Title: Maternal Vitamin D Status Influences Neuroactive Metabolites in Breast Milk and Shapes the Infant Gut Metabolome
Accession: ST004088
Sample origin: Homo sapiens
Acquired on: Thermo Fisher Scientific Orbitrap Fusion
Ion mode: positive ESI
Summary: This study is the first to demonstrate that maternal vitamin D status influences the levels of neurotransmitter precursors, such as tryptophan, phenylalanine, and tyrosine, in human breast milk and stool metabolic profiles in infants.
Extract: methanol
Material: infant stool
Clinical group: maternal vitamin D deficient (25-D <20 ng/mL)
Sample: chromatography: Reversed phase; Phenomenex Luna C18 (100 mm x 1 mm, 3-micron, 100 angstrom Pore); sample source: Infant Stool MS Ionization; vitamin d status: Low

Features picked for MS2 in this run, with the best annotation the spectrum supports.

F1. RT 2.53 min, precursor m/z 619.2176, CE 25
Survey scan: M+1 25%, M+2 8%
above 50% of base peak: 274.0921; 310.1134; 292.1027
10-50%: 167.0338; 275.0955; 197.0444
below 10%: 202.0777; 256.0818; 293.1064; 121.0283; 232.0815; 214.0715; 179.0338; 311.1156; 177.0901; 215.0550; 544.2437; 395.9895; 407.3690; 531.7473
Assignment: Composition C22H39N2O18+; not identified further.

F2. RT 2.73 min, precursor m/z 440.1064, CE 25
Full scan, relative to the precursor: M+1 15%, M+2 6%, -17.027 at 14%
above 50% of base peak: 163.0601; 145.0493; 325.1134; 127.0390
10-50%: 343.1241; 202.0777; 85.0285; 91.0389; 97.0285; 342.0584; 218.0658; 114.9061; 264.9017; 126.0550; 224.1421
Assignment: Likely formula C12H22O14S ([M+NH4]+, ion C12H26NO14S+).

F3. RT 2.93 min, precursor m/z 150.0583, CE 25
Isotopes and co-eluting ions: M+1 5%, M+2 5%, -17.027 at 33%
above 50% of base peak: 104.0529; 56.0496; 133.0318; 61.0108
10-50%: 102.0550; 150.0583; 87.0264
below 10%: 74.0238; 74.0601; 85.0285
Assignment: [M+H]+, C5H11NO2S, CSCCC(N)C(=O)O, Methionine [level 2]

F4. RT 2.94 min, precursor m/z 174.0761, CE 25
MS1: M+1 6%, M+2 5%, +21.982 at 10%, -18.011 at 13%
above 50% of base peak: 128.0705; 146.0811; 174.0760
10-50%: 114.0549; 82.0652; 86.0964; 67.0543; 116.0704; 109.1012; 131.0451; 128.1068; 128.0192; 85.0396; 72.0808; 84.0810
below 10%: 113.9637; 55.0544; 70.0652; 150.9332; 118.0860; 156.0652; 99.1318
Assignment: Fragments: 146.0811 C6H12NO3+, 128.0705 C6H10NO2+, 114.0549 C5H8NO2+. Composition C7H12NO4+; not identified further. Likely class: Carboxylic acids and derivatives.
Ranked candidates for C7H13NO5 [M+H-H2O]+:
0.08 CC(NC(C(=O)O)C(C)O)C(=O)O
0.04 CCC(NC(CO)C(=O)O)C(=O)O
0.88 something else

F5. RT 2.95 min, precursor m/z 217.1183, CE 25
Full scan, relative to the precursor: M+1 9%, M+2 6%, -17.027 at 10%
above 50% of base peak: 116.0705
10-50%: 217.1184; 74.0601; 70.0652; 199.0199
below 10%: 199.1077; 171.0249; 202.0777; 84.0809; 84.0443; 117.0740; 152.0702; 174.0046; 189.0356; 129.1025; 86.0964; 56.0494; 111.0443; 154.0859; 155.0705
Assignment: Formula C9H16N2O4, ion [M+H]+. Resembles H-thr-pro-oh (CC(O)C(N)C(=O)N1CCCC1C(=O)O) but not peak for peak; possibly an isomer.

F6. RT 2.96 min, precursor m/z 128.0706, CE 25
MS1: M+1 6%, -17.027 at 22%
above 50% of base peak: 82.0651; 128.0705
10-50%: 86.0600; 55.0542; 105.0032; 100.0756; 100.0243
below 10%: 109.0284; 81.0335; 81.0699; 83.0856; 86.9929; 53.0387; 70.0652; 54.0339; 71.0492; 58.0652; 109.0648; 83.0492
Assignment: Fragment formulas: 100.0756 C5H10NO+, 86.0600 C4H8NO+, 82.0651 C5H8N+, 55.0542 C4H7+. Composition C6H10NO2+; not identified further. Possibly an in-source product of F4.

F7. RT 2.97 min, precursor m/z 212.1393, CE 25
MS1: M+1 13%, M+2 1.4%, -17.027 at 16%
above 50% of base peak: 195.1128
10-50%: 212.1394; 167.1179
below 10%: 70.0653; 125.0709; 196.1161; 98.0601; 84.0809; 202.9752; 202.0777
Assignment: Composition C10H18N3O2+; not identified further.
Ranked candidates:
0.17 O=C1C2CCCN2C(=O)C2CCCN12 as [M+NH4]+
0.04 NCCCC1NC(=O)C2CCCN2C1=O as [M+H]+
0.79 something else

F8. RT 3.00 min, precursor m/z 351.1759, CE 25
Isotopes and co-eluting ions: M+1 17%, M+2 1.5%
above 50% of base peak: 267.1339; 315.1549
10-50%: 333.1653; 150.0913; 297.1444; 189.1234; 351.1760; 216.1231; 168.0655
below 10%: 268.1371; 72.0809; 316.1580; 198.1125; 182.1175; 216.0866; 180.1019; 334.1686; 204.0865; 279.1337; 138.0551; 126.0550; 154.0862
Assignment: Likely formula C14H26N2O8 ([M+H]+, ion C14H27N2O8+).

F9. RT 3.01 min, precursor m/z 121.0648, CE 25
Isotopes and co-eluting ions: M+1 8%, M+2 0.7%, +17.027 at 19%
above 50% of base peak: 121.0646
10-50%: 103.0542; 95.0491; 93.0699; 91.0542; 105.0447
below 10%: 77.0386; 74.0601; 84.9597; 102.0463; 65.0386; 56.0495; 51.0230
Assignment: Composition C8H9O+; not identified further.

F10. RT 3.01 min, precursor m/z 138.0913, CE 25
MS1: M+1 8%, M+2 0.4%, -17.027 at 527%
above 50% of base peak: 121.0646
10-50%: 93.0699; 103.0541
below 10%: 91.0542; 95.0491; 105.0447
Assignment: Composition C8H12NO+; not identified further.

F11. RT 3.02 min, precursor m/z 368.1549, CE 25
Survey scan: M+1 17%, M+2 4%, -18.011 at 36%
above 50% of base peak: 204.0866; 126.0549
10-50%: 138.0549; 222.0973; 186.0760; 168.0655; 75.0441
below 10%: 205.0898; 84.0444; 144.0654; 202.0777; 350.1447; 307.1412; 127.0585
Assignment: Fragments: 204.0866 C8H14NO5+, 138.0549 C7H8NO2+, 126.0549 C6H8NO2+. Likely formula C14H25NO10 ([M+H]+, ion C14H26NO10+).
Ranked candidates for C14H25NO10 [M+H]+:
0.10 CC(=O)NC1C(O)OC(CO)C(O)C1OC1OC(C)C(O)C(O)C1O
0.07 alpha-Fucp-(1->4)-GlcpNAc, CC(=O)NC1C(O)OC(CO)C(OC2OC(C)C(O)C(O)C2O)C1O
0.83 something else

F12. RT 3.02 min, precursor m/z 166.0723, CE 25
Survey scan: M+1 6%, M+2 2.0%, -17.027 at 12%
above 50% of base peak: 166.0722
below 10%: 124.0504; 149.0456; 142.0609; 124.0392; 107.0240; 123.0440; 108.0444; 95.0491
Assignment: Likely formula C6H7N5O ([M+H]+, ion C6H8N5O+).
Ranked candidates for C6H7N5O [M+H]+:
0.31 7-MeG, Cn1cnc2nc(N)nc(O)c21
0.09 1-Methylguanine, Cn1c(N)nc2nc[nH]c2c1=O
0.04 9-Methylguanine, Cn1cnc2c(O)nc(N)nc21
0.56 something else

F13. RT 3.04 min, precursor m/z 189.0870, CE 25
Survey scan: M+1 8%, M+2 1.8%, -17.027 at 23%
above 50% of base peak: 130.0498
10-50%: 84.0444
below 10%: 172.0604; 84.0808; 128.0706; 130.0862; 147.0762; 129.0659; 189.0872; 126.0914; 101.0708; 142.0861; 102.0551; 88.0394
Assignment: C7H12N2O4, seen as [M+H]+. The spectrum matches Aceglutamide, CC(=O)NC(CCC(N)=O)C(=O)O (MSI level 2).

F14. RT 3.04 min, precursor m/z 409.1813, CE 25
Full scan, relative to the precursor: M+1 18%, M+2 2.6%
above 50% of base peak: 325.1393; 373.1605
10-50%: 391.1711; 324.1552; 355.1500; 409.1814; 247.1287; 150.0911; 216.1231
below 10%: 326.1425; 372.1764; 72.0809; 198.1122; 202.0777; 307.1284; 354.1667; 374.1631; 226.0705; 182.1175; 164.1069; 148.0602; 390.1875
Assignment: Peaks explained: 391.1711 C16H27N2O9+, 373.1605 C16H25N2O8+, 355.1500 C16H23N2O7+, 325.1393 C15H21N2O6+. Likely formula C16H28N2O10 ([M+H]+, ion C16H29N2O10+). Likely class: Carboxylic acids and derivatives.
Ranked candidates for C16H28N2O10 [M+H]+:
0.11 N-(1-deoxyfructos-1-yl)-valyl-glutamate, CC(C)C(NCC1(O)OCC(O)C(O)C1O)C(=O)NC(CCC(=O)O)C(=O)O
0.03 N-(1-deoxyfructos-1-yl)-isoleucyl-aspartate, CCC(C)C(NCC1(O)OCC(O)C(O)C1O)C(=O)NC(CC(=O)O)C(=O)O
0.03 CC(C)C(NCC(=O)C(O)C(O)C(O)CO)C(=O)NC(CCC(=O)O)C(=O)O (in silico)
0.83 something else

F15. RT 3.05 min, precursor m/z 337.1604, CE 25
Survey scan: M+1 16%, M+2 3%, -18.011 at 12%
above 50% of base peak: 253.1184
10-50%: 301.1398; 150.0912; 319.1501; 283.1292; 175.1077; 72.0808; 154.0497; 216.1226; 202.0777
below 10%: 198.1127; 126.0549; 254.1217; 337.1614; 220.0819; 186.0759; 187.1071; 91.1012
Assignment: Likely formula C13H24N2O8 ([M+H]+, ion C13H25N2O8+).

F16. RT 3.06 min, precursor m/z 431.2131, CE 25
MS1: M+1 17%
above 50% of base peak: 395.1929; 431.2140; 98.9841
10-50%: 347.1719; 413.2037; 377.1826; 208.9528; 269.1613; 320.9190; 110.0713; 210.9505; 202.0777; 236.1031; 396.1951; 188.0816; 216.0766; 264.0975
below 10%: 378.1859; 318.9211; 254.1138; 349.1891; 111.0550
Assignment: Composition C18H31N4O8+; not identified further. Another ion of the same compound would help confirm this.

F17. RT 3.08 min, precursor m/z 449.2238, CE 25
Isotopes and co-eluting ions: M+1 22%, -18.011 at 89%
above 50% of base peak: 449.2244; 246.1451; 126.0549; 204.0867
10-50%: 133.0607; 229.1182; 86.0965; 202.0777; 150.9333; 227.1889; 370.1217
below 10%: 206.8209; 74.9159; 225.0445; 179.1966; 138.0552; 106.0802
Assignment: Assigned ions: 246.1451 C10H20N3O4+, 204.0867 C8H14NO5+, 133.0607 C4H9N2O3+, 126.0549 C6H8NO2+. Likely formula C18H32N4O9 ([M+H]+, ion C18H33N4O9+).
Ranked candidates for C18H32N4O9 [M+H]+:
0.10 CC(=O)NC1C(NC(=O)CC(NC(=O)C(N)CC(C)C)C(=O)O)OC(CO)C(O)C1O (in silico)
0.07 CCC(C)C(N)C(=O)NC(CC(=O)NC1OC(CO)C(O)C(O)C1NC(C)=O)C(=O)O (in silico)
0.83 something else

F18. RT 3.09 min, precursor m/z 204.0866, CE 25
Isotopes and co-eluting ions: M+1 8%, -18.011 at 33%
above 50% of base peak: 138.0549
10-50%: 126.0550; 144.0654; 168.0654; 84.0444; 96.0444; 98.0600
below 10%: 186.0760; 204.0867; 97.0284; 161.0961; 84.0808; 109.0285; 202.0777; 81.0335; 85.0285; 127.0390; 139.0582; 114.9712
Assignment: Fragments: 138.0549 C7H8NO2+, 126.0550 C6H8NO2+. Composition C8H14NO5+; not identified further. May be an in-source fragment. Co-elutes with F17, which gives this ion as a fragment: possibly formed in the source.

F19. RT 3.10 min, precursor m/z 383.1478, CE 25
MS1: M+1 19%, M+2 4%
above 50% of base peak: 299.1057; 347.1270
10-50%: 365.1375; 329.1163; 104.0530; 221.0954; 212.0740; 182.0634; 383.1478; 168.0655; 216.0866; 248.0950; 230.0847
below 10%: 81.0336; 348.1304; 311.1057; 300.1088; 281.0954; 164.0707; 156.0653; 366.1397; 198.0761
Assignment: Likely formula C14H26N2O8S ([M+H]+, ion C14H27N2O8S+).
Ranked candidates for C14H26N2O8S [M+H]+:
0.09 CSCCC(NCC(=O)C(O)C(O)C(O)CO)C(=O)NC(C)C(=O)O (in silico)
0.03 CSCCC(NC(=O)C(C)NCC(=O)C(O)C(O)C(O)CO)C(=O)O (in silico)
0.88 something else

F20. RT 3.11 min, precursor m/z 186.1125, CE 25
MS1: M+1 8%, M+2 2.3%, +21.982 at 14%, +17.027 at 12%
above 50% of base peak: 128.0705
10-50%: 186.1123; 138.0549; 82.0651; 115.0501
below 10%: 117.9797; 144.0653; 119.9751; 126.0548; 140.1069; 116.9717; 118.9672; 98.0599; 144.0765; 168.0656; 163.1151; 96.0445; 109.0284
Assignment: Likely formula C9H15NO3 ([M+H]+, ion C9H16NO3+). Likely class: Carboxylic acids and derivatives.
